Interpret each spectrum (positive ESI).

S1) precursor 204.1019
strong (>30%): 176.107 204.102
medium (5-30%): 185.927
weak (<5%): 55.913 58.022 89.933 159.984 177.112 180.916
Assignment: Composition C12H14NO2+; not identified further. Estimated probability 0.94. Elutes at 0.7 min.
Assigned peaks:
204.102 precursor
176.107 C11H14NO+ (CO lost)

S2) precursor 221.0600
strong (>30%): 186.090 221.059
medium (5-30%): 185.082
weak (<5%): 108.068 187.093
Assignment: Ion C10H10ClN4+, likely [M+H]+ of C10H9ClN4; structure open. Estimated probability 0.98. Elutes at 0.7 min.
Assigned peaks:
221.059 precursor
186.090 C10H10N4+•
185.082 C10H9N4+ (HCl lost)
108.068 C6H8N2+•
Candidates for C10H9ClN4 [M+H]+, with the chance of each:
4-N-(6-chloropyridazin-3-yl)benzene-1,4-diamine, Nc1ccc(Nc2ccc(Cl)nn2)cc1 (0.29)
4-N-(5-chloropyrimidin-2-yl)benzene-1,4-diamine, Nc1ccc(Nc2ncc(Cl)cn2)cc1 (0.04)
Nc1ccc(Nc2nccc(Cl)n2)cc1 (in silico) (0.03)
something else (0.64)

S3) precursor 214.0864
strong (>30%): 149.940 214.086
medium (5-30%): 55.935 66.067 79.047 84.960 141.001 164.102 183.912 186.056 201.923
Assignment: No annotation. Elutes at 0.9 min.

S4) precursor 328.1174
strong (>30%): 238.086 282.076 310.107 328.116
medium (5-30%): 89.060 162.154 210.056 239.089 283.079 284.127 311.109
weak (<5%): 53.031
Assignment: Ion C18H18NO5+, likely [M+H]+ of C18H17NO5; structure open. Estimated probability 0.98. Elutes at 2.4 min.
Assigned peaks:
328.116 precursor
310.107 C18H16NO4+ (H2O lost)
284.127 C17H18NO3+ (CO2 lost)
282.076 C16H12NO4+ (C2H6O lost)
238.086 C15H12NO2+ (C3H6O3 lost)

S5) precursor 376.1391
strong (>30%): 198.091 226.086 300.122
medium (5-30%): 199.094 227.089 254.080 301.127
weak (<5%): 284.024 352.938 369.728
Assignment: Ion C19H22NO7+, likely [M+H]+ of C19H21NO7; structure open. Estimated probability 0.90. Elutes at 2.7 min.
Assigned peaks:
300.122 C17H18NO4+ (C2H4O3 lost)
254.080 C15H12NO3+
226.086 C14H12NO2+
198.091 C13H12NO+

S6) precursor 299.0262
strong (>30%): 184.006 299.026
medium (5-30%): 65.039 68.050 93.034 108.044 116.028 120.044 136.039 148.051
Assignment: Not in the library, but it fragments like sulfamethizole (Cc1nnc(NS(=O)(=O)c2ccc(N)cc2)s1) offset by +27.9949 = +CO. (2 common, 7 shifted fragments) Ion C10H11N4O3S2+, neutral C10H10N4O3S2. The link is tentative. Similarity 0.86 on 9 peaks. Elutes at 2.8 min.
Assigned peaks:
299.026 precursor
184.006 C7H6NO3S+
148.051 C7H6N3O+
136.039 C7H6NO2+
120.044 C7H6NO+
116.028 C3H6N3S+
108.044 C6H6NO+
93.034 C6H5O+
68.050 C4H6N+
65.039 C5H5+

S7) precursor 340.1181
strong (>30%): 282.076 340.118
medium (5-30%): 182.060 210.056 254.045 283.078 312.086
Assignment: Best ion formula, uncertain: C19H18NO5+. Estimated probability 0.73. Elutes at 2.9 min.
Assigned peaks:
340.118 precursor
312.086 C17H14NO5+ (C2H4 lost)
282.076 C16H12NO4+ (C3H6O lost)
254.045 C14H8NO4+ (C5H10O lost)
210.056 C13H8NO2+
182.060 C12H8NO+

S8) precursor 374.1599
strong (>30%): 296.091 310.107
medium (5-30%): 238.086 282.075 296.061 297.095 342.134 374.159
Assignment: Ion C20H24NO6+, likely [M+H]+ of C20H23NO6; structure open. Estimated probability 0.94. Elutes at 3.1 min.
Assigned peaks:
374.159 precursor
342.134 C19H20NO5+ (CH4O lost)
310.107 C18H16NO4+ (C2H8O2 lost)
296.091 C17H14NO4+ (C3H10O2 lost)
238.086 C15H12NO2+

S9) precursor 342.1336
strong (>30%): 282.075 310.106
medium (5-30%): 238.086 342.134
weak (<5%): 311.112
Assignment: Best ion formula, uncertain: C19H20NO5+. Estimated probability 0.60. Elutes at 3.2 min.
Assigned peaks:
342.134 precursor
310.106 C18H16NO4+ (CH4O lost)
282.075 C16H12NO4+ (C3H8O lost)
238.086 C15H12NO2+

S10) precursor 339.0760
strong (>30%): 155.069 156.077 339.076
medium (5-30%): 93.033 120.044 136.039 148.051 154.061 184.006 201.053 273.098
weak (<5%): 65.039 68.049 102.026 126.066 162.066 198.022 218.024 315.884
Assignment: Ion C13H15N4O5S+, likely [M+H]+ of C13H14N4O5S; structure open. Likely class: Benzene and substituted derivatives. Estimated probability 1.00. Elutes at 3.6 min.
Assigned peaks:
339.076 precursor
273.098 C13H13N4O3+ (H2O2S lost)
218.024 C6H8N3O4S+
198.022 C8H8NO3S+
184.006 C7H6NO3S+
162.066 C8H8N3O+
156.077 C6H10N3O2+
155.069 C6H9N3O2+•
154.061 C6H8N3O2+
148.051 C7H6N3O+
136.039 C7H6NO2+
126.066 C5H8N3O+
120.044 C7H6NO+
93.033 C6H5O+
68.049 C4H6N+
65.039 C5H5+
Candidates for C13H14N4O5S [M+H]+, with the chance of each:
COc1cc(NS(=O)(=O)c2ccc(NC=O)cc2)nc(OC)n1 (0.49)
COc1cc(OC)nc(NS(=O)(=O)c2ccc(NC=O)cc2)n1 (in silico) (0.06)
something else (0.45)

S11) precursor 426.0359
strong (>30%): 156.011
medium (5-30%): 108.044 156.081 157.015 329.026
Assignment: Ion C15H16N5O4S3+, likely [M+H]+ of C15H15N5O4S3; structure open. Likely class: Benzene and substituted derivatives. Estimated probability 0.97. Elutes at 3.7 min.
Assigned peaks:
156.081 C11H10N+
156.011 C6H6NO2S+
108.044 C6H6NO+
Candidates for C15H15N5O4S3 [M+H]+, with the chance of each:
Cc1nnc(NS(=O)(=O)c2ccc(NS(=O)(=O)c3ccc(N)cc3)cc2)s1 (in silico) (0.22)
something else (0.78)

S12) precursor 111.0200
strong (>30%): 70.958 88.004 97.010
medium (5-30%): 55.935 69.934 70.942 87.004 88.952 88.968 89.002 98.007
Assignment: Unknown. Elutes at 3.8 min.

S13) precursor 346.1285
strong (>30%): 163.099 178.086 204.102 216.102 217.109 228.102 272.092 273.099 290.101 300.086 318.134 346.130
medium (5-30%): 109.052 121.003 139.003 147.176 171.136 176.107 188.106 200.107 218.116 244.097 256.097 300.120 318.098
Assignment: Composition C18H20NO6+; not identified further. Estimated probability 0.99. Elutes at 4.2 min.
Assigned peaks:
346.130 precursor
318.134 C17H20NO5+ (CO lost)
318.098 C16H16NO6+ (C2H4 lost)
300.086 C16H14NO5+ (C2H6O lost)
290.101 C15H16NO5+ (C3H4O lost)
273.099 C15H15NO4+•
272.092 C15H14NO4+ (C3H6O2 lost)
256.097 C15H14NO3+ (C3H6O3 lost)
244.097 C14H14NO3+
228.102 C14H14NO2+
217.109 C13H15NO2+•
216.102 C13H14NO2+
204.102 C12H14NO2+
200.107 C13H14NO+
188.106 C12H14NO+
178.086 C10H12NO2+
176.107 C11H14NO+
163.099 C10H13NO+•

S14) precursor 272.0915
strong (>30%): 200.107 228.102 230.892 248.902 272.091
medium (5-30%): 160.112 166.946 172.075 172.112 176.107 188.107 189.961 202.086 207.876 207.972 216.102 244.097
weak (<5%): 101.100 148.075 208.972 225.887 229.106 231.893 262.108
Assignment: Composition C15H14NO4+; not identified further. Estimated probability 0.99. Elutes at 4.2 min.
Assigned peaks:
272.091 precursor
244.097 C14H14NO3+ (CO lost)
228.102 C14H14NO2+ (CO2 lost)
216.102 C13H14NO2+ (C2O2 lost)
202.086 C12H12NO2+ (C3H2O2 lost)
200.107 C13H14NO+ (C2O3 lost)
188.107 C12H14NO+ (C3O3 lost)
172.112 C12H14N+ (C3O4 lost)
172.075 C11H10NO+
148.075 C9H10NO+

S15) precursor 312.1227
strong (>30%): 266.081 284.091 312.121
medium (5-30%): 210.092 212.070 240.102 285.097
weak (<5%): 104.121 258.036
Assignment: Composition C18H18NO4+; not identified further. Estimated probability 1.00. Elutes at 4.2 min.
Assigned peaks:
312.121 precursor
284.091 C16H14NO4+ (C2H4 lost)
266.081 C16H12NO3+ (C2H6O lost)
240.102 C15H14NO2+ (C3H4O2 lost)
212.070 C13H10NO2+
210.092 C14H12NO+

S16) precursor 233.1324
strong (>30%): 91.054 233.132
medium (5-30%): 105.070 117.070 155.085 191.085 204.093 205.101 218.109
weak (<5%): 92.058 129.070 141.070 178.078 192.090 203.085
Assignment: Composition C18H17+; not identified further. Estimated probability 1.00. Elutes at 4.3 min.
Assigned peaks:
233.132 precursor
218.109 C17H14+•
205.101 C16H13+ (C2H4 lost)
204.093 C16H12+•
203.085 C16H11+ (C2H6 lost)
191.085 C15H11+ (C3H6 lost)
155.085 C12H11+ (C6H6 lost)
141.070 C11H9+ (C7H8 lost)
129.070 C10H9+
117.070 C9H9+
105.070 C8H9+
91.054 C7H7+

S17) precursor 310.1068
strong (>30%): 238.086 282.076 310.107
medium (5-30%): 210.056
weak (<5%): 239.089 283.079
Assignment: Best ion formula, uncertain: C18H16NO4+. Estimated probability 0.58. Elutes at 4.6 min.
Assigned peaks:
310.107 precursor
282.076 C16H12NO4+ (C2H4 lost)
238.086 C15H12NO2+ (C3H4O2 lost)
210.056 C13H8NO2+

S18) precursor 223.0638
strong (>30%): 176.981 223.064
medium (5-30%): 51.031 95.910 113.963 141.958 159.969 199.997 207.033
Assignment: No confident match or formula. Elutes at 4.7 min.

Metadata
Mass spectrometer: Q Exactive
Run type: standard
Method: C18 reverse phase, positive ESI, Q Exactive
Dataset: ABX 3D Mouse Plates 17-21
